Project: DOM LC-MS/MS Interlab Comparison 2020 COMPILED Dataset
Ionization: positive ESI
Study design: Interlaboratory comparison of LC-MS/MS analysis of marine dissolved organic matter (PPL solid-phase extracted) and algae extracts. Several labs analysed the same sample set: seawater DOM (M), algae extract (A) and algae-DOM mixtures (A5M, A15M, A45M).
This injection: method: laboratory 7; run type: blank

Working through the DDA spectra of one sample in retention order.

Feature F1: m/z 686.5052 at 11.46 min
strong: 133.0861 [C6H13O3+] / 89.0602 [C4H9O2+] / 73.0290 [C3H5O2+]. medium: 686.5062 [precursor] / 459.2800 / 205.1074 [C9H17O5+] / 177.1122 [C8H17O4+]. weak: 487.2750 / 415.2552 / 249.1332 / 239.1482 / 221.1381 / 161.0811 / 131.0701 / 130.0863 / 117.0550 / 107.0708 [C4H11O3+] / 87.0445 [C4H7O2+].
Result: Ion C34H72NO12+, likely [M+NH4]+ of C34H68O12; structure open. Class: Carboxylic acids and derivatives. (p = 0.95).
Chance of each structure for C34H68O12 [M+NH4]+: CCCCCCCCCCCCCOCCOCCOCCOCCOCCOCCOCCOCCOCCOCCC(=O)O: 0.17 | CCCCCCCCCCCCCOCCOCCOCCOCCOCCOCCOCCOCCOCCOCCOC=O (in silico): 0.12 | other: 0.71

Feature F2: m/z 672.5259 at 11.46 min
strong: 133.0861 [C6H13O3+] / 89.0602 [C4H9O2+]. medium: 459.2803 [C20H43O11+] / 177.1123 [C8H17O4+]. weak: 672.5234 [precursor] / 415.2542 / 371.2288 / 283.1739 / 239.1488 / 221.1384 / 175.0964 / 131.0705 / 130.0863 / 107.0706 [C4H11O3+] / 87.0446 [C4H7O2+] / 73.0655 / 73.0290 / 71.0862.
Result: Ion C34H74NO11+, likely [M+NH4]+ of C34H70O11; structure open. Class: Organooxygen compounds. (p = 0.93).
Chance of each structure for C34H70O11 [M+NH4]+: CCCCCCCCCCCCCCOCCOCCOCCOCCOCCOCCOCCOCCOCCOCCO: 0.28 | CCCCCCCCCCCCC(C)OCCOCCOCCOCCOCCOCCOCCOCCOCCOCCO (in silico): 0.05 | other: 0.67

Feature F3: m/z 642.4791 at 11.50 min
strong: 133.0861 [C6H13O3+] / 89.0602 [C4H9O2+] / 73.0291 [C3H5O2+]. medium: 642.4799 [precursor] / 415.2538 / 205.1070 [C9H17O5+] / 177.1123 [C8H17O4+]. weak: 443.2493 [C19H39O11+ (loss of C13H29N)] / 327.2017 / 283.1748 / 249.1334 / 221.1398 / 161.0806 / 131.0706 / 130.0862 / 117.0548 / 107.0706 / 87.0448.
Result: Ion C32H68NO11+, likely [M+NH4]+ of C32H64O11; structure open. (p = 0.93).
Chance of each structure for C32H64O11 [M+NH4]+: CCCCCCCCCCCCCOCCOCCOCCOCCOCCOCCOCCOCCOCCOC=O (in silico): 0.05 | CCCCCCCCCCCCCC(=O)OCCOCCOCCOCCOCCOCCOCCOCCOCCO: 0.04 | CCCCCCCCCCCCOCCOCCOCCOCCOCCOCCOCCOCCOCCOC(C)=O: 0.04 | other: 0.87

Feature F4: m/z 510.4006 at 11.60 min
strong: 283.1752 [C12H27O7+] / 133.0861 [C6H13O3+] / 89.0602 [C4H9O2+] / 73.0291 [C3H5O2+]. medium: 311.1704 [C13H27O8+ (loss of C13H29N)] / 177.1123 [C8H17O4+]. weak: 510.3996 [precursor] / 239.1497 [C10H23O6+] / 205.1069 [C9H17O5+] / 195.1232 [C8H19O5+] / 151.0963 / 130.0865 / 129.9883 / 107.0706 [C4H11O3+] / 87.0446 / 85.1019 / 71.0862 / 57.0706.
Result: Ion C26H56NO8+, likely [M+NH4]+ of C26H52O8; structure open. (p = 0.98).
Chance of each structure for C26H52O8 [M+NH4]+: CCCCCCCCCCCCCC(=O)OCCOCCOCCOCCOCCOCCO: 0.13 | other: 0.87

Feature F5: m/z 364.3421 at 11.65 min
strong: 151.0966 [C6H15O4+] / 103.0757 [C5H11O2+] / 89.0603 / 87.0810 [C5H11O+] / 85.1018 [C6H13+] / 71.0862 [C5H11+] / 59.0499 [C3H7O+] / 57.0707 [C4H9+]. medium: 271.2633 [C17H35O2+ (loss of C3H11NO2)] / 213.2215 / 169.1951 [C12H25+ (loss of C8H21NO4)] / 133.0864 / 113.1329 [C8H17+] / 111.1170 [C8H15+] / 99.1174 [C7H15+] / 97.1017 [C7H13+] / 69.0707 [C5H9+]. weak: 83.0858 [C6H11+].
Result: Ion C20H46NO4+, likely [M+NH4]+ of C20H42O4; structure open. Class: Organooxygen compounds. (p = 0.96)

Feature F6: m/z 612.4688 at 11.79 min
strong: 133.0861 [C6H13O3+] / 89.0602 [C4H9O2+] / 73.0291 [C3H5O2+]. medium: 612.4679 [precursor] / 399.2219 / 371.2279 [C16H35O9+] / 177.1123 [C8H17O4+]. weak: 327.2014 / 283.1751 / 239.1498 / 221.1381 / 205.1074 [C9H17O5+] / 161.0806 / 130.0865 / 117.0549 / 107.0710 [C4H11O3+] / 87.0448 [C4H7O2+] / 73.0654.
Result: Ion C31H66NO10+, likely [M+NH4]+ of C31H62O10; structure open. (p = 0.93)

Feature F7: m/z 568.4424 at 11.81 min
strong: 327.2015 [C14H31O8+] / 133.0861 [C6H13O3+] / 89.0602 [C4H9O2+] / 73.0291 [C3H5O2+]. medium: 355.1963 / 177.1123 [C8H17O4+]. weak: 568.4435 [precursor] / 327.1646 / 283.1758 [C12H27O7+] / 239.1481 / 221.1378 / 205.1077 [C9H17O5+] / 161.0813 / 130.0869 / 117.0550 / 107.0706 [C4H11O3+] / 87.0445 / 57.0706.
Result: Ion C29H62NO9+, likely [M+NH4]+ of C29H58O9; structure open. (p = 0.95)

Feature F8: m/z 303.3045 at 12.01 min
strong: 303.3046 [precursor] / 135.1170 [C10H15+ (loss of C12H24)] / 121.1014 [C9H13+ (loss of C13H26)]. medium: 163.1482 [C12H19+ (loss of C10H20)] / 149.1326 [C11H17+ (loss of C11H22)] / 123.1171 [C9H15+ (loss of C13H24)] / 109.1015 [C8H13+ (loss of C14H26)] / 107.0859 [C8H11+ (loss of C14H28)] / 95.0860 [C7H11+] / 93.0704 [C7H9+] / 83.0861 [C6H11+] / 81.0704 [C6H9+] / 69.0705 [C5H9+] / 67.0549 [C5H7+]. weak: 177.1639 [C13H21+ (loss of C9H18)] / 97.1016 [C7H13+] / 79.0548 [C6H7+] / 57.0707 [C4H9+].
Result: Ion formula C22H39+; adduct and structure open. Possibly formed in the source. (p = 0.98)

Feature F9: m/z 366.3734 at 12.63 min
strong: 366.3732 [precursor] / 349.3464 / 97.1016 [C7H13+] / 95.0860 [C7H11+] / 83.0861 [C6H11+] / 81.0705 [C6H9+] / 71.0862 [C5H11+] / 69.0706 [C5H9+] / 57.0707 [C4H9+]. medium: 331.3361 [C24H43+ (loss of H2O + NH3)] / 149.1327 [C11H17+] / 135.1170 [C10H15+] / 121.1015 [C9H13+] / 114.0917 [C6H12NO+] / 111.1172 [C8H15+] / 109.1016 [C8H13+] / 100.0762 [C5H10NO+] / 85.1018 [C6H13+].
Result: Ion formula C24H48NO+; adduct and structure open. Class: Fatty Acyls. (p = 1.00)

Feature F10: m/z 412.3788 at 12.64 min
strong: 366.3734 [C24H48NO+ (loss of CH2O2)] / 97.1016 [C7H13+] / 83.0861 [C6H11+]. medium: 349.3466 [C24H45O+ (loss of CH5NO2)] / 331.3359 / 149.1326 [C11H17+] / 135.1171 [C10H15+] / 121.1015 [C9H13+] / 114.0916 [C6H12NO+] / 111.1171 [C8H15+] / 109.1015 [C8H13+] / 100.0761 [C5H10NO+] / 95.0860 [C7H11+] / 85.1018 [C6H13+] / 81.0704 [C6H9+] / 71.0862 [C5H11+] / 69.0706 [C5H9+] / 57.0707 [C4H9+].
Result: Ion C25H50NO3+, likely [M+H]+ of C25H49NO3; structure open. Class: Fatty Acyls. (p = 0.98).
Chance of each structure for C25H49NO3 [M+H]+: 25-amino-25-oxopentacosanoic acid, NC(=O)CCCCCCCCCCCCCCCCCCCCCCCC(=O)O: 0.10 | other: 0.90

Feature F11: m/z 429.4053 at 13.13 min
strong: 338.3419 [C22H44NO+ (loss of C3H9NO2)]. medium: 411.2741 / 338.3030 / 321.3145 / 320.3020 / 303.3039 / 97.1016 [C7H13+] / 95.0860 [C7H11+] / 83.0860 [C6H11+] / 69.0705 [C5H9+] / 57.0707 [C4H9+]. weak: 359.0286 / 275.0987 / 135.1175 [C10H15+] / 125.0959 [C8H13O+] / 111.1172 [C8H15+] / 109.1014 [C8H13+] / 81.0703 [C6H9+].
Result: Ion formula C25H53N2O3+; adduct and structure open. (p = 0.97)

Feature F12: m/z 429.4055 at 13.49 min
strong: 338.3419 [C22H44NO+ (loss of C3H9NO2)]. medium: 321.3156 [C22H41O+ (loss of C3H12N2O2)] / 303.3042 / 111.1171 [C8H15+] / 97.1013 [C7H13+] / 95.0861 [C7H11+] / 83.0862 [C6H11+] / 81.0706 [C6H9+] / 69.0704 [C5H9+]. weak: 383.0750 / 320.3010 / 312.2891 / 198.0516 / 149.1325 [C11H17+] / 135.1174 [C10H15+] / 121.1008 [C9H13+] / 107.0850 [C8H11+] / 57.0707 [C4H9+].
Result: Ion formula C25H53N2O3+; adduct and structure open. (p = 0.97)

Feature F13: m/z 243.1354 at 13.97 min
strong: 220.1195 / 202.1089 [C10H12N5+ (loss of C2H3N)] / 179.0928 / 161.0823 [C8H9N4+ (loss of C4H6N2)]. medium: 243.1353 [precursor] / 201.9758 / 178.9596 / 132.9666. weak: 200.0929 / 196.9698 / 175.0989 / 163.0986 [C8H11N4+ (loss of C4H4N2)] / 150.9762 / 120.0558 [C6H6N3+ (loss of C6H9N3)] / 114.9566.
Result: Ion formula C12H15N6+; adduct and structure open. This ion alone may not settle the call. (p = 0.98)
